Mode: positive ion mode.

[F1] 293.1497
> 95.049[0.02] = C6H7O+
> 136.076[0.03] = C8H10NO+
> 203.154[0.02] = C13H19N2+
> 206.118[0.09] = C12H16NO2+
> 231.115[0.03]
> 231.149[0.08] = C14H19N2O+
> 233.094[0.03]
> 233.130[0.02]
> 243.113[0.02] = C14H15N2O2+
> 247.107[0.06] = C13H15N2O3+
> 247.144[0.07] = C14H19N2O2+
> 248.128[0.02] = C14H18NO3+
> 249.124[0.02] = C13H17N2O3+
> 249.160[0.04] = C14H21N2O2+
> 258.111[0.02]
> 261.125[0.04]
> 263.140[0.02] = C14H19N2O3+
> 265.155[0.03] = C14H21N2O3+
> 275.103[0.08]
> 275.139[0.28] = C15H19N2O3+
> 276.125[0.03]
> 293.151[1.00] = C15H21N2O4+ (precursor)
ID: The ion is C15H21N2O4+. Estimated probability 1.00. Observed at 165 s.

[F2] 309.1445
> 120.081[0.18] = C8H10N+
> 124.076[0.07] = C7H10NO+
> 162.076[0.07] = C6H12NO4+
> 190.086[0.04] = C11H12NO2+
> 204.102[0.04] = C12H14NO2+
> 232.097[0.06] = C13H14NO3+
> 245.130[0.07]
> 246.113[0.10] = C14H16NO3+
> 247.145[0.06] = C14H19N2O2+
> 249.125[0.05]
> 263.103[0.04] = C13H15N2O4+
> 263.139[0.12] = C14H19N2O3+
> 264.122[0.06]
> 265.154[0.04] = C14H21N2O3+
> 273.123[0.09] = C15H17N2O3+
> 274.108[0.06] = C15H16NO4+
> 277.119[0.14] = C14H17N2O4+
> 291.098[0.16]
> 291.134[0.38] = C15H19N2O4+
> 292.082[0.04]
> 292.117[0.30]
> 309.145[1.00] = C15H21N2O5+ (precursor)
ID: The ion is C15H21N2O5+. Estimated probability 1.00. Observed at 165 s.

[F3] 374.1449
> 86.097[0.23]
> 201.091[0.18] = C13H13O2+
> 203.107[0.16] = C13H15O2+
> 205.086[0.15] = C12H13O3+
> 229.087[0.22] = C14H13O3+
> 231.102[0.21] = C14H15O3+
> 233.081[0.19] = C13H13O4+
> 247.097[0.40] = C14H15O4+
> 265.108[0.22] = C14H17O5+
> 275.092[0.47] = C15H15O5+
> 275.127[0.18]
> 279.087[0.15] = C14H15O6+
> 293.102[0.66] = C15H17O6+
> 293.138[0.18]
> 303.087[0.25] = C16H15O6+
> 303.123[0.23]
> 311.113[0.43] = C15H19O7+
> 321.097[0.74] = C16H17O7+
> 321.134[0.32]
> 339.108[1.00] = C16H19O8+
> 339.145[0.31]
> 357.118[0.43] = C16H21O9+
ID: The ion is C16H24NO9+. Estimated probability 1.00. Observed at 167 s.

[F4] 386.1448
> 99.044[0.17] = C5H7O2+
> 111.044[0.16] = C6H7O2+
> 215.107[0.21] = C14H15O2+
> 217.086[0.15] = C13H13O3+
> 231.102[0.18] = C14H15O3+
> 243.102[0.16] = C15H15O3+
> 245.080[0.16] = C14H13O4+
> 259.096[0.32] = C15H15O4+
> 277.108[0.19] = C15H17O5+
> 287.092[0.29] = C16H15O5+
> 287.128[0.24]
> 305.103[0.53] = C16H17O6+
> 305.138[0.22]
> 315.087[0.17] = C17H15O6+
> 315.123[0.23]
> 323.114[0.40] = C16H19O7+
> 333.097[0.64] = C17H17O7+
> 333.134[0.42]
> 351.108[1.00] = C17H19O8+
> 351.145[0.37]
> 369.120[0.62]
> 369.156[0.16]
ID: C17H24NO9+; most likely C17H20O9 as [M+NH4]+. No structure assigned. Estimated probability 0.95. Observed at 167 s.

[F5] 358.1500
> 89.060[0.16] = C4H9O2+
> 173.096[0.14] = C12H13O+
> 189.091[0.18] = C12H13O2+
> 203.106[0.18] = C13H15O2+
> 215.107[0.19] = C14H15O2+
> 217.086[0.21] = C13H13O3+
> 231.102[0.34] = C14H15O3+
> 235.097[0.17] = C13H15O4+
> 249.112[0.19] = C14H17O4+
> 259.097[0.37] = C15H15O4+
> 263.092[0.16] = C14H15O5+
> 277.107[0.57] = C15H17O5+
> 287.092[0.23] = C16H15O5+
> 295.082[0.16] = C14H15O7+
> 295.119[0.40] = C15H19O6+
> 305.102[0.64] = C16H17O6+
> 305.138[0.26]
> 323.076[0.30]
> 323.114[1.00] = C16H19O7+
> 340.103[0.15]
> 341.087[0.15]
> 341.125[0.93]
ID: C16H24NO8+; most likely C16H20O8 as [M+NH4]+. No structure assigned. Estimated probability 0.98. Observed at 169 s.

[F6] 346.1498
> 86.097[0.84]
> 177.091[0.19] = C11H13O2+
> 199.181[0.44]
> 203.106[0.19] = C13H15O2+
> 205.086[0.21] = C12H13O3+
> 219.102[0.35] = C13H15O3+
> 229.087[0.18] = C14H13O3+
> 237.112[0.19] = C13H17O4+
> 247.097[0.50] = C14H15O4+
> 251.092[0.19] = C13H15O5+
> 265.071[0.23] = C13H13O6+
> 265.107[0.61] = C14H17O5+
> 275.092[0.29] = C15H15O5+
> 283.082[0.23] = C13H15O7+
> 283.117[0.41] = C14H19O6+
> 293.102[0.81] = C15H17O6+
> 293.138[0.20]
> 311.076[0.35]
> 311.113[1.00] = C15H19O7+
> 328.131[0.18]
> 329.086[0.19]
> 329.123[0.50] = C15H21O8+
ID: The ion is C15H24NO8+. Estimated probability 1.00. Observed at 169 s.

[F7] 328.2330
> 86.097[0.15]
> 89.060[0.91] = C4H9O2+
> 102.128[0.09]
> 103.039[0.26] = C4H7O3+
> 116.071[0.20]
> 133.086[0.66]
> 177.113[0.21] = C8H17O4+
> 185.165[0.12]
> 203.107[0.08]
> 219.101[0.08]
> 229.086[0.08]
> 247.096[0.19]
> 265.107[0.12]
> 275.090[0.15]
> 275.126[0.09]
> 283.175[1.00] = C12H27O7+
> 292.118[0.09]
> 293.102[0.30]
> 293.138[0.08]
> 310.090[0.13]
> 310.130[0.23]
> 311.114[0.35]
ID: The ion is C14H34NO7+. Class: Organooxygen compounds. Estimated probability 0.99. Observed at 171 s.

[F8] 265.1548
> 120.081[1.00] = C8H10N+
> 166.086[0.11] = C9H12NO2+
> 219.116[0.06]
> 219.150[0.10] = C13H19N2O+
> 229.134[0.05] = C14H17N2O+
> 233.128[0.04] = C13H17N2O2+
> 237.124[0.05] = C12H17N2O3+
> 247.108[0.20]
> 247.144[0.34] = C14H19N2O2+
> 248.092[0.04]
> 265.155[0.89] = C14H21N2O3+ (precursor)
ID: C14H21N2O3+; most likely C14H20N2O3 as [M+H]+. No structure assigned. Class: Carboxylic acids and derivatives. Estimated probability 0.97. Observed at 171 s.

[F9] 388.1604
> 201.091[0.19] = C13H13O2+
> 217.086[0.19]
> 243.102[0.26] = C15H15O3+
> 245.118[0.21] = C15H17O3+
> 247.097[0.22] = C14H15O4+
> 261.076[0.19] = C14H13O5+
> 261.112[0.32] = C15H17O4+
> 271.097[0.28] = C16H15O4+
> 275.092[0.19] = C15H15O5+
> 289.072[0.20] = C15H13O6+
> 289.107[0.59] = C16H17O5+
> 307.082[0.38] = C15H15O7+
> 307.118[0.64] = C16H19O6+
> 317.102[0.40] = C17H17O6+
> 325.092[0.30] = C15H17O8+
> 325.129[0.34] = C16H21O7+
> 335.076[0.33]
> 335.113[0.87] = C17H19O7+
> 335.149[0.22]
> 353.086[0.58]
> 353.124[1.00] = C17H21O8+
> 371.134[0.35] = C17H23O9+
ID: C17H26NO9+; most likely C17H22O9 as [M+NH4]+. No structure assigned. Class: Prenol lipids. Estimated probability 0.96. Observed at 173 s.

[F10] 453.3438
> 100.112[0.30] = C6H14N+
> 209.165[0.19] = C12H21N2O+
> 227.176[1.00] = C12H23N2O2+
> 435.133[0.04]
ID: The ion is C24H45N4O4+. Estimated probability 0.91. Observed at 173 s.

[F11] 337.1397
> 124.076[0.05] = C7H10NO+
> 136.076[0.04] = C8H10NO+
> 138.092[0.05] = C8H12NO+
> 164.071[0.06] = C9H10NO2+
> 247.146[0.05]
> 259.107[0.05]
> 261.124[0.05] = C14H17N2O3+
> 273.122[0.07] = C12H19NO6+•
> 274.108[0.06] = C15H16NO4+
> 275.139[0.07] = C15H19N2O3+
> 277.119[0.06] = C14H17N2O4+
> 291.134[0.11] = C15H19N2O4+
> 292.119[0.05] = C15H18NO5+
> 301.116[0.07]
> 302.103[0.05] = C16H16NO5+
> 305.114[0.12] = C15H17N2O5+
> 319.092[0.04]
> 319.129[0.35] = C16H19N2O5+
> 319.166[0.08]
> 320.115[0.11]
> 320.158[0.06]
> 337.140[1.00] = C16H21N2O6+ (precursor)
ID: C16H21N2O6+; most likely C16H20N2O6 as [M+H]+. No structure assigned. Estimated probability 0.75. Observed at 174 s.

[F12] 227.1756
> 100.112[1.00] = C6H14N+
> 209.165[0.34] = C12H21N2O+
> 227.176[0.51] = C12H23N2O2+ (precursor)
ID: The ion is C12H23N2O2+. Estimated probability 1.00. Observed at 175 s.

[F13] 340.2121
> 124.076[0.02] = C7H10NO+
> 152.144[0.08] = C10H18N+
> 215.107[0.02]
> 234.113[0.02]
> 246.186[0.05] = C16H24NO+
> 259.096[0.03]
> 262.107[0.02]
> 276.089[0.02]
> 276.125[0.04]
> 276.196[0.03] = C17H26NO2+
> 277.112[0.04]
> 294.099[0.02]
> 294.135[0.03]
> 304.120[0.04]
> 305.107[0.07]
> 305.142[0.03]
> 322.094[0.04]
> 322.131[0.09]
> 322.202[0.37] = C18H28NO4+
> 323.120[0.13]
> 323.157[0.04]
> 340.213[1.00] = C18H30NO5+ (precursor)
ID: The ion is C18H30NO5+. This ion alone may not settle the call. Estimated probability 0.95. Observed at 177 s.

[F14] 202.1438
> 79.054[0.15] = C6H7+
> 81.070[0.53] = C6H9+
> 87.044[0.08] = C4H7O2+
> 93.070[0.42] = C7H9+
> 95.086[0.24] = C7H11+
> 105.070[0.07] = C8H9+
> 107.086[0.17] = C8H11+
> 109.101[0.16] = C8H13+
> 121.065[0.11] = C8H9O+
> 121.101[1.00]
> 123.117[0.38] = C9H15+
> 125.060[0.15] = C7H9O2+
> 131.086[0.21]
> 137.096[0.17] = C9H13O+
> 139.112[0.14] = C9H15O+
> 142.123[0.08] = C8H16NO+
> 148.112[0.48] = C10H14N+
> 149.096[0.60] = C10H13O+
> 166.123[0.59] = C10H16NO+
> 167.107[0.33] = C10H15O2+
> 184.133[0.53] = C10H18NO2+
> 202.144[0.99] = C10H20NO3+ (precursor)
ID: C10H20NO3+; most likely C10H19NO3 as [M+H]+. No structure assigned. Estimated probability 0.93. Observed at 177 s.

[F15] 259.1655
> 100.076[0.04] = C5H10NO+
> 100.112[0.04] = C6H14N+
> 111.044[0.05] = C6H7O2+
> 114.091[1.00] = C6H12NO+
> 128.071[0.10] = C6H10NO2+
> 214.144[0.08] = C11H20NO3+
> 224.128[0.04] = C12H18NO3+
> 242.139[0.14] = C12H20NO4+
> 259.166[0.04] = C12H23N2O4+ (precursor)
ID: C12H23N2O4+; most likely C12H22N2O4 as [M+H]+. No structure assigned. Class: Fatty Acyls. Estimated probability 0.98. Observed at 178 s.
Candidates for C12H22N2O4 [M+H]+, with the chance of each: 0.11 NC(=O)CCCCC(=O)NCCCCCC(=O)O (in silico); 0.89 none of these

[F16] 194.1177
> 148.076[0.02] = C9H10NO+
> 167.057[0.02]
> 176.073[0.02]
> 176.107[0.39] = C11H14NO+
> 192.102[0.02]
> 194.118[1.00] = C11H16NO2+ (precursor)
ID: C11H16NO2+; most likely C11H15NO2 as [M+H]+. No structure assigned. Estimated probability 0.89. Observed at 181 s.

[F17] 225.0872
> 133.076[0.05] = C8H9N2+
> 161.071[0.47] = C9H9N2O+
> 179.082[0.14] = C9H11N2O2+
> 181.076[0.18]
> 189.066[0.08] = C10H9N2O2+
> 207.077[1.00] = C10H11N2O3+
> 225.087[0.90] = C10H13N2O4+ (precursor)
ID: C10H13N2O4+; most likely C10H12N2O4 as [M+H]+. No structure assigned. Estimated probability 0.92. Observed at 182 s.

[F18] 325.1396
> 124.076[0.14] = C7H10NO+
> 131.118[0.09] = C6H15N2O+
> 173.096[0.11] = C12H13O+
> 191.106[0.09] = C12H15O2+
> 199.112[0.10] = C14H15O+
> 218.118[0.10] = C13H16NO2+
> 234.113[0.13] = C13H16NO3+
> 241.123[0.09]
> 261.122[0.14]
> 262.107[0.27] = C14H16NO4+
> 265.118[0.11] = C13H17N2O4+
> 275.103[0.11] = C14H15N2O4+
> 279.135[0.20] = C14H19N2O4+
> 280.118[0.17] = C14H18NO5+
> 289.117[0.14]
> 290.103[0.19] = C15H16NO5+
> 293.114[0.18] = C14H17N2O5+
> 307.129[0.60] = C15H19N2O5+
> 307.166[0.13]
> 308.114[0.30] = C15H18NO6+
> 308.152[0.09]
> 325.141[1.00] = C15H21N2O6+ (precursor)
ID: The ion is C15H21N2O6+. Estimated probability 0.99. Observed at 183 s.

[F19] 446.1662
> 86.097[0.33]
> 89.060[0.42] = C4H9O2+
> 133.086[0.26]
> 259.097[0.27]
> 273.112[0.27] = C16H17O4+
> 283.175[0.39]
> 287.091[0.28] = C16H15O5+
> 301.108[0.44] = C17H17O5+
> 305.102[0.32] = C16H17O6+
> 319.118[0.45] = C17H19O6+
> 329.102[0.44] = C18H17O6+
> 333.097[0.28] = C17H17O7+
> 347.113[0.77] = C18H19O7+
> 351.108[0.29] = C17H19O8+
> 365.086[0.33]
> 365.124[0.76] = C18H21O8+
> 375.107[0.61] = C19H19O8+
> 375.145[0.31]
> 383.136[0.35]
> 393.118[1.00] = C19H21O9+
> 393.157[0.28]
> 411.129[1.00] = C19H23O10+
ID: The ion is C19H28NO11+. Estimated probability 0.99. Observed at 184 s.

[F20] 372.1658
> 89.060[0.43] = C4H9O2+
> 103.039[0.45] = C4H7O3+
> 133.086[0.42]
> 227.107[0.22] = C15H15O2+
> 231.102[0.23] = C14H15O3+
> 245.081[0.25] = C14H13O4+
> 245.118[0.25] = C15H17O3+
> 255.102[0.19] = C16H15O3+
> 273.112[0.49] = C16H17O4+
> 277.108[0.23] = C15H17O5+
> 291.087[0.42] = C15H15O6+
> 291.123[0.55] = C16H19O5+
> 301.107[0.31] = C17H17O5+
> 309.097[0.41] = C15H17O7+
> 309.134[0.27] = C16H21O6+
> 319.081[0.33]
> 319.118[0.70] = C17H19O6+
> 327.201[0.24]
> 337.092[0.66]
> 337.129[1.00] = C17H21O7+
> 355.102[0.39]
> 355.140[0.57] = C17H23O8+
ID: C17H26NO8+; most likely C17H22O8 as [M+NH4]+. No structure assigned. Estimated probability 0.99. Observed at 190 s.

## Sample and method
Source given for the study: Ocean Environmental Samples
Acquired on: Q Exactive
Sample: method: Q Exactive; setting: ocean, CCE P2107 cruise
Dataset: 220420 CCEP2107JA EnvMetabOrbi
Tags: Ocean
